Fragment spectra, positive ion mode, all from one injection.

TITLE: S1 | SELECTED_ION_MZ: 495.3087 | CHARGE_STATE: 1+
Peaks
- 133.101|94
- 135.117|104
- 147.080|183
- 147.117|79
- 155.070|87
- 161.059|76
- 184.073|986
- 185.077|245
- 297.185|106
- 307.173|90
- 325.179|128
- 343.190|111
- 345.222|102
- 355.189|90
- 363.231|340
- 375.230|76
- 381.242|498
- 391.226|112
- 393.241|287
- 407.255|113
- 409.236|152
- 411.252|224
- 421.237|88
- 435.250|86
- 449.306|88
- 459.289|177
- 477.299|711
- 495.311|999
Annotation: Precursor ion composition C31H43O5+; no structure assigned. Retention 389 s.
Fragment ions: 495.311 precursor; 477.299 C31H41O4+ (H2O lost); 459.289 C31H39O3+ (2 H2O lost); 449.306 C30H41O3+ (CH2O2 lost); 435.250 C28H35O4+ (C3H8O lost); 421.237 C27H33O4+ (C4H10O lost); 411.252 C26H35O4+ (C5H8O lost); 409.236 C26H33O4+ (C5H10O lost); 407.255 C27H35O3+ (C4H8O2 lost); 393.241 C26H33O3+ (C5H10O2 lost); 391.226 C26H31O3+ (C5H12O2 lost); 381.242 C25H33O3+ (C6H10O2 lost); 375.230 C26H31O2+ (C5H12O3 lost); 363.231 C25H31O2+ (C6H12O3 lost); 355.189 C22H27O4+ (C9H16O lost); 343.190 C21H27O4+ (C10H16O lost); 325.179 C21H25O3+ (C10H18O2 lost); 297.185 C20H25O2+ (C11H18O3 lost); 184.073 C9H12O4+•; 161.059 C10H9O2+; 155.070 C8H11O3+; 147.117 C11H15+; 147.080 C10H11O+; 135.117 C10H15+; 133.101 C10H13+

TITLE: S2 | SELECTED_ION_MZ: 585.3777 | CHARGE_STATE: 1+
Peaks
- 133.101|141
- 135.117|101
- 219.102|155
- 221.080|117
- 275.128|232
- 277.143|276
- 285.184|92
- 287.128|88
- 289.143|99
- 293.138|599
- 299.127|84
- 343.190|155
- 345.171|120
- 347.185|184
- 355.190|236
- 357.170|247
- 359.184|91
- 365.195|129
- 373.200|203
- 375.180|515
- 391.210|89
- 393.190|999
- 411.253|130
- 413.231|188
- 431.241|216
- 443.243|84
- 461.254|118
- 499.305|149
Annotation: Likely formula C35H52O7 ([M+H]+, ion C35H53O7+). Retention 398 s.
Fragment ions: 499.305 C30H43O6+ (C5H10O lost); 461.254 C26H37O7+ (C9H16 lost); 443.243 C26H35O6+ (C9H18O lost); 431.241 C25H35O6+ (C10H18O lost); 413.231 C25H33O5+ (C10H20O2 lost); 411.253 C26H35O4+ (C9H18O3 lost); 393.190 C21H29O7+ (C14H24 lost); 391.210 C22H31O6+ (C13H22O lost); 375.180 C21H27O6+; 373.200 C22H29O5+; 365.195 C20H29O6+; 359.184 C21H27O5+; 357.170 C21H25O5+; 355.190 C22H27O4+; 347.185 C20H27O5+; 343.190 C21H27O4+; 299.127 C18H19O4+; 293.138 C16H21O5+; 289.143 C17H21O4+; 287.128 C17H19O4+; 285.184 C19H25O2+; 277.143 C16H21O4+; 275.128 C16H19O4+; 221.080 C12H13O4+; 219.102 C13H15O3+; 135.117 C10H15+; 133.101 C10H13+

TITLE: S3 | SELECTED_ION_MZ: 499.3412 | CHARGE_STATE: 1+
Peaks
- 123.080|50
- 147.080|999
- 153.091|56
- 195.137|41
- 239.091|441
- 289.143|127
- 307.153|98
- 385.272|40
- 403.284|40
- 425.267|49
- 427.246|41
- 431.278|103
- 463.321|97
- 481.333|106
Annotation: Ion formula probably C31H47O5+. Retention 400 s.
Fragment ions: 463.321 C31H43O3+ (2 H2O lost); 431.278 C26H39O5+ (C5H8 lost); 427.246 C26H35O5+ (C5H12 lost); 425.267 C27H37O4+ (C4H10O lost); 403.284 C25H39O4+ (C6H8O lost); 385.272 C25H37O3+ (C6H10O2 lost); 307.153 C17H23O5+ (C14H24 lost); 289.143 C17H21O4+; 239.091 C12H15O5+; 195.137 C12H19O2+; 153.091 C9H13O2+; 147.080 C10H11O+; 123.080 C8H11O+

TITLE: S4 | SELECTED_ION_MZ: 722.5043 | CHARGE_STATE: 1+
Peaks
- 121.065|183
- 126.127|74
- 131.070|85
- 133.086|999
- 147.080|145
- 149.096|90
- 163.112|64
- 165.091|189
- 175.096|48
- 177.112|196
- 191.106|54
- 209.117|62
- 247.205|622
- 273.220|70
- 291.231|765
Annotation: Ion formula C37H72NO12+; adduct and structure open. Retention 387 s.
Fragment ions: 291.231 C19H31O2+; 273.220 C19H29O+; 247.205 C17H27O+; 209.117 C12H17O3+; 191.106 C12H15O2+; 177.112 C8H17O4+; 175.096 C8H15O4+; 165.091 C10H13O2+; 163.112 C11H15O+; 149.096 C10H13O+; 147.080 C10H11O+; 133.086 C6H13O3+; 131.070 C6H11O3+; 121.065 C8H9O+

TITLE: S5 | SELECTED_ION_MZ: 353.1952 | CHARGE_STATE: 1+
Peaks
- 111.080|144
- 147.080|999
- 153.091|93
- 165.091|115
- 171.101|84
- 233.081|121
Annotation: Likely formula C19H28O6 ([M+H]+, ion C19H29O6+). Retention 393 s.
Fragment ions: 171.101 C9H15O3+ (C10H14O3 lost); 165.091 C10H13O2+ (C9H16O4 lost); 153.091 C9H13O2+; 147.080 C10H11O+; 111.080 C7H11O+

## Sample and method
Source given for the study: soil microbial community
Mass spectrometer: LTQ Orbitrap Velos Pro
Preparation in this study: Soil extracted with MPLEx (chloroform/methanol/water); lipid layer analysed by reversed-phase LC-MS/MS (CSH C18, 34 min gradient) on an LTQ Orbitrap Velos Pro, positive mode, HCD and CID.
Time: 10 min after wet-up
Material: arid grassland soil
Treatment: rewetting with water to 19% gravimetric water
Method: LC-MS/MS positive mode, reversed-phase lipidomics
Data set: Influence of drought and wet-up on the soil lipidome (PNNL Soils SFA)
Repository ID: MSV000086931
